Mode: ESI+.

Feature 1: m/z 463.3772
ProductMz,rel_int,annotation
71.0859,88,C5H11+
97.1013,99,C7H13+
139.0751,220,C8H11O2+
177.0905,668,C11H13O2+
399.3610,91,C28H47O+ loss of CH2O2 + H2O
403.3571,135,C27H47O2+ loss of C2H4O2
417.3708,123,
427.3572,132,C29H47O2+ loss of 2 H2O
445.3669,1000,C29H49O3+ loss of H2O
463.3771,757,C29H51O4+ (precursor)
Interpretation: The ion is C29H51O4+. It comes off at 1066 s.

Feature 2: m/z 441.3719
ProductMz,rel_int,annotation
95.0857,216,C7H11+
109.1013,334,C8H13+
121.1010,222,C9H13+
125.0960,815,C8H13O+
127.1117,307,C8H15O+
135.1165,222,C10H15+
189.1114,222,
211.1684,543,C13H23O2+
423.3608,344,C30H47O+ loss of H2O
441.3727,1000,C30H49O2+ (precursor)
Interpretation: The ion is C30H49O2+. Likely class: Prenol lipids. It comes off at 1068 s.

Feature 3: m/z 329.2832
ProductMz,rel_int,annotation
81.0703,130,C6H9+
95.0856,137,C7H11+
109.1011,147,C8H13+
121.1009,119,C9H13+
135.1164,118,C10H15+
149.1317,97,C11H17+
161.1323,120,C12H17+
203.1791,118,C15H23+
311.2726,263,C23H35+ loss of H2O
329.2827,1000,C23H37O+ (precursor)
Interpretation: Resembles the [M+H-H2O]+ spectrum of 24(S)-hydroxycholesterol (CC(C)C(O)CCC(C)C1CCC2C3CC=C4CC(O)CCC4(C)C3CCC12C, m/z 385.3465); the precursor differs by -C4H8. Ion formula C23H37O+. The scaffold is a hypothesis. It comes off at 1070 s.

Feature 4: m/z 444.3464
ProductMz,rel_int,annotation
67.9283,159,
69.0703,374,C5H9+
116.0530,146,
125.1324,160,C9H17+
172.1149,327,
285.1843,526,C19H25O2+
403.0208,272,
409.3091,1000,C28H41O2+ loss of H2O + NH3
427.3198,846,C28H43O3+ loss of NH3
444.3477,460,C28H46NO3+ (precursor)
Interpretation: C28H46NO3+; most likely C28H42O3 as [M+NH4]+. No structure assigned. It comes off at 1083 s.
Candidates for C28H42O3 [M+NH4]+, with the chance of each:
(14alpha,22e)-14-hydroxyergosta-7,22-diene-3,6-dione, CC(C)C(C)C=CC(C)C1CCC2(O)C3=CC(=O)C4CC(=O)CCC4(C)C3CCC12C (10%)
none of these (90%)

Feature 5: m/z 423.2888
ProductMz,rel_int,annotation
69.0704,132,C5H9+
83.0859,70,C6H11+
107.0858,70,C8H11+
109.1014,67,C8H13+
173.0958,137,C12H13O+
199.1116,85,C14H15O+
263.1422,102,C19H19O+
281.1530,237,C19H21O2+
405.2777,206,C28H37O2+ loss of H2O
423.2872,1000,C28H39O3+ (precursor)
Interpretation: The ion is C28H39O3+. It comes off at 1095 s.

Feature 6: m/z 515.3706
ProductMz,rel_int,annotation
277.1791,17,C17H25O3+
345.2390,37,C20H34NaO3+
347.2213,17,C21H31O4+
363.2512,21,C20H36NaO4+
399.2881,16,
415.2800,42,
457.3285,32,C27H46NaO4+ loss of C3H6O
483.3435,144,C29H48NaO4+ loss of CH4O
497.3593,138,C30H50NaO4+ loss of H2O
515.3702,1000,C30H52NaO5+ (precursor)
Interpretation: C30H52NaO5+; most likely C30H52O5 as [M+Na]+. No structure assigned. It comes off at 1096 s.

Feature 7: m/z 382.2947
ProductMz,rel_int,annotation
86.0600,62,C4H8NO+
110.0601,68,C6H8NO+
140.0702,80,C7H10NO2+
261.2199,25,
323.3310,28,
364.2837,1000,C22H38NO3+ loss of H2O
382.2937,487,C22H40NO4+ (precursor)
Interpretation: The ion is C22H40NO4+. It comes off at 1121 s.

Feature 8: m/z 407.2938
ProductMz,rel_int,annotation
57.0704,66,C4H9+
69.0703,294,C5H9+
83.0859,84,C6H11+
125.1325,53,C9H17+
199.1112,118,C14H15O+
237.1268,78,C17H17O+
265.1579,83,C19H21O+
281.1531,88,C19H21O2+
389.2825,67,C28H37O+ loss of H2O
407.2930,1000,C28H39O2+ (precursor)
Interpretation: The ion is C28H39O2+. It comes off at 1123 s.

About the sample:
Species: Solanum caavurana
Acquired on: Q Exactive Plus
Preparation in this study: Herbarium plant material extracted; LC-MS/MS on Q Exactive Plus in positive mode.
Sample metadata: method: positive mode, Q Exactive Plus; material: herbarium plant specimen
Title: RFA Herbarium Solanum samples 2018
MassIVE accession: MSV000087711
